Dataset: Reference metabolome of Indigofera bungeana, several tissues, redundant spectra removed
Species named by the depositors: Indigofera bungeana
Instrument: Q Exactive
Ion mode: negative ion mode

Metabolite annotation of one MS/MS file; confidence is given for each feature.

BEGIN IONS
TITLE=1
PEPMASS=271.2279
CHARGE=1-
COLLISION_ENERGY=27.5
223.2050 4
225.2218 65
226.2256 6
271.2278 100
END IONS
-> Ion formula C16H31O3-; adduct and structure open. Likely class: Fatty Acyls. (p = 1.00).
Assigned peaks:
271.2278 = C16H31O3- (precursor)
225.2218 = C15H29O- (CH2O2 lost)

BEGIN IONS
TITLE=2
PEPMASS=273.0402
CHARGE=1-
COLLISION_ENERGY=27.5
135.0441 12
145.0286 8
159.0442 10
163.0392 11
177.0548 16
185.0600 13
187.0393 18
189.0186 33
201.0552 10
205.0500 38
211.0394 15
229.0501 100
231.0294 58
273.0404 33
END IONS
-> Ion formula C14H9O6-; adduct and structure open. (p = 1.00).
Assigned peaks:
273.0404 = C14H9O6- (precursor)
231.0294 = C12H7O5- (C2H2O lost)
229.0501 = C13H9O4- (CO2 lost)
211.0394 = C13H7O3- (CH2O3 lost)
201.0552 = C12H9O3- (C2O3 lost)
187.0393 = C11H7O3- (C3H2O3 lost)
185.0600 = C12H9O2- (C2O4 lost)
145.0286 = C9H5O2-

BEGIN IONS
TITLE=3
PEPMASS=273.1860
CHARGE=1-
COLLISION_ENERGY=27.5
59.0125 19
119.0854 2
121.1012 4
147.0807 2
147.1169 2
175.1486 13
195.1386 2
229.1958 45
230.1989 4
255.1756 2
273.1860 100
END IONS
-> Likely formula C18H26O2 ([M-H]-, ion C18H25O2-). Likely class: Fatty Acyls. (p = 0.97).
Assigned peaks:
273.1860 = C18H25O2- (precursor)
255.1756 = C18H23O- (H2O lost)
229.1958 = C17H25- (CO2 lost)
195.1386 = C12H19O2- (C6H6 lost)
175.1486 = C13H19- (C5H6O2 lost)
147.0807 = C10H11O-

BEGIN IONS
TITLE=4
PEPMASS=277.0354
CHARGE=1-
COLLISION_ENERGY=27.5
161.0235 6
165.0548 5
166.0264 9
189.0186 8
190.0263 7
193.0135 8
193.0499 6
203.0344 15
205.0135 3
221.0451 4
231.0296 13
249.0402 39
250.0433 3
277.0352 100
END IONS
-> Ion formula C13H9O7-; adduct and structure open. (p = 1.00).
Assigned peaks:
277.0352 = C13H9O7- (precursor)
249.0402 = C12H9O6- (CO lost)
231.0296 = C12H7O5- (CH2O2 lost)
221.0451 = C11H9O5- (C2O2 lost)
203.0344 = C11H7O4- (C2H2O3 lost)
193.0499 = C10H9O4- (C3O3 lost)
193.0135 = C9H5O5- (C4H4O2 lost)
190.0263 = C10H6O4-•
166.0264 = C8H6O4-•
161.0235 = C9H5O3-

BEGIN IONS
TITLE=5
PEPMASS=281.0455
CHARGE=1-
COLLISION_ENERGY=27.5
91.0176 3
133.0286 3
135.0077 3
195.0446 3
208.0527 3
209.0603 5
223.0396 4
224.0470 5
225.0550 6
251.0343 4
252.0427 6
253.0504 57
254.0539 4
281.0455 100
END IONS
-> Putatively Pseudobaptigenin (C16H10O5, [M-H]-): O=c1c(-c2ccc3c(c2)OCO3)coc2cc(O)ccc12. (Phenylpropanoids and polyketides / Isoflavonoids).
Assigned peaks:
281.0455 = C16H9O5- (precursor)
253.0504 = C15H9O4- (CO lost)
252.0427 = C15H8O4-•
225.0550 = C14H9O3- (C2O2 lost)
209.0603 = C14H9O2- (C2O3 lost)
195.0446 = C13H7O2- (C3H2O3 lost)

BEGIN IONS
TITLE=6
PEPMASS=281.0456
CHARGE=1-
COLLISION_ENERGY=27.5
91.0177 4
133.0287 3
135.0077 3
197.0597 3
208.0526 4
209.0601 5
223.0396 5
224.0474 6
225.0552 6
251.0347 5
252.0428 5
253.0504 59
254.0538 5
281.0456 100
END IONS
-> [M-H]- of Pseudobaptigenin (C16H10O5); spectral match. O=c1c(-c2ccc3c(c2)OCO3)coc2cc(O)ccc12. (Isoflavonoids).
Assigned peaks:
281.0456 = C16H9O5- (precursor)
253.0504 = C15H9O4- (CO lost)
225.0552 = C14H9O3- (C2O2 lost)
224.0474 = C14H8O3-•
209.0601 = C14H9O2- (C2O3 lost)
133.0287 = C8H5O2-

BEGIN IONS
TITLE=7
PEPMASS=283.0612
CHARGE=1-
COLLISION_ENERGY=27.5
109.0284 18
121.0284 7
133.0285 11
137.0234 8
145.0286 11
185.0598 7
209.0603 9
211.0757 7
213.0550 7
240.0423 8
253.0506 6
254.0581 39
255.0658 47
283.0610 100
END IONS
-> C16H12O5, seen as [M-H]-. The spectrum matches inermin, Oc1ccc2c(c1)OCC1c3cc4c(cc3OC21)OCO4 (MSI level 2). (Isoflavonoids).
Assigned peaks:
283.0610 = C16H11O5- (precursor)
255.0658 = C15H11O4- (CO lost)
254.0581 = C15H10O4-•
253.0506 = C15H9O4- (CH2O lost)
240.0423 = C14H8O4-•
213.0550 = C13H9O3- (C3H2O2 lost)
211.0757 = C14H11O2- (C2O3 lost)
209.0603 = C14H9O2- (C2H2O3 lost)
145.0286 = C9H5O2-

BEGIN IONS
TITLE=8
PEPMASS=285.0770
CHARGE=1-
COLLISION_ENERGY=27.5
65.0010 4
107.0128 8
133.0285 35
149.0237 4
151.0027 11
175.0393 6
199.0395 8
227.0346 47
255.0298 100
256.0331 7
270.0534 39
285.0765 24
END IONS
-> Ion formula C16H13O5-; adduct and structure open. (p = 1.00).
Assigned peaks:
285.0765 = C16H13O5- (precursor)
270.0534 = C15H10O5-•
227.0346 = C13H7O4- (C3H6O lost)
199.0395 = C12H7O3- (C4H6O2 lost)
175.0393 = C10H7O3-
149.0237 = C8H5O3-

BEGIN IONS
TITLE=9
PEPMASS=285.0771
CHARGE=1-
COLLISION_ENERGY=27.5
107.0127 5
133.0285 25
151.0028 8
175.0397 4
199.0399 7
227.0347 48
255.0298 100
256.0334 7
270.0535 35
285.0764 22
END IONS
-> Ion formula C16H13O5-; adduct and structure open. (p = 1.00).
Assigned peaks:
285.0764 = C16H13O5- (precursor)
270.0535 = C15H10O5-•
227.0347 = C13H7O4- (C3H6O lost)
199.0399 = C12H7O3- (C4H6O2 lost)
175.0397 = C10H7O3-

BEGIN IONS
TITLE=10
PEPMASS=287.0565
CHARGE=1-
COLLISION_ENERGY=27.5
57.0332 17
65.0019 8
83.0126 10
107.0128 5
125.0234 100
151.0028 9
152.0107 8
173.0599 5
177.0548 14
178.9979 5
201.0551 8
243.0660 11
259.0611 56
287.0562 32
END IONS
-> Dihydrokaempferol, C15H12O6, [M-H]-, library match (level 2). SMILES O=C1c2c(O)cc(O)cc2OC(c2ccc(O)cc2)C1O Could also be Maesopsin (O=C1c2c(O)cc(O)cc2OC1(O)Cc1ccc(O)cc1). Belongs to Phenylpropanoids and polyketides / Flavonoids.
Assigned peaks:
287.0562 = C15H11O6- (precursor)
259.0611 = C14H11O5- (CO lost)
243.0660 = C14H11O4- (CO2 lost)
201.0551 = C12H9O3- (C3H2O3 lost)
173.0599 = C11H9O2-

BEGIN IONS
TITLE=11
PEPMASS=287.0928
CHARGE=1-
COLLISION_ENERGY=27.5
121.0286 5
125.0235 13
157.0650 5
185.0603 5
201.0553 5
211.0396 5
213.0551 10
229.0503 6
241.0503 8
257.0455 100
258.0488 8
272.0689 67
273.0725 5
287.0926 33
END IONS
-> Ion formula C16H15O5-; adduct and structure open. (p = 1.00).
Assigned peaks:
287.0926 = C16H15O5- (precursor)
272.0689 = C15H12O5-•
257.0455 = C14H9O5- (C2H6 lost)
241.0503 = C14H9O4- (C2H6O lost)
229.0503 = C13H9O4- (C3H6O lost)
213.0551 = C13H9O3- (C3H6O2 lost)
211.0396 = C13H7O3- (C3H8O2 lost)
201.0553 = C12H9O3- (C4H6O2 lost)
185.0603 = C12H9O2-
157.0650 = C11H9O-
125.0235 = C6H5O3-
121.0286 = C7H5O2-

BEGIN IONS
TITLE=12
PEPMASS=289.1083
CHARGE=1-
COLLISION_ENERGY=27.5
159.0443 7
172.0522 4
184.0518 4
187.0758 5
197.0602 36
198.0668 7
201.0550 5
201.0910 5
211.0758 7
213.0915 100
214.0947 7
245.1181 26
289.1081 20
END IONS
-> Likely formula C16H18O5 ([M-H]-, ion C16H17O5-). (p = 0.99).
Assigned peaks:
289.1081 = C16H17O5- (precursor)
245.1181 = C15H17O3- (CO2 lost)
213.0915 = C14H13O2- (C2H4O3 lost)
211.0758 = C14H11O2- (C2H6O3 lost)
201.0550 = C12H9O3- (C4H8O2 lost)
197.0602 = C13H9O2- (C3H8O3 lost)
187.0758 = C12H11O2-
159.0443 = C10H7O2-
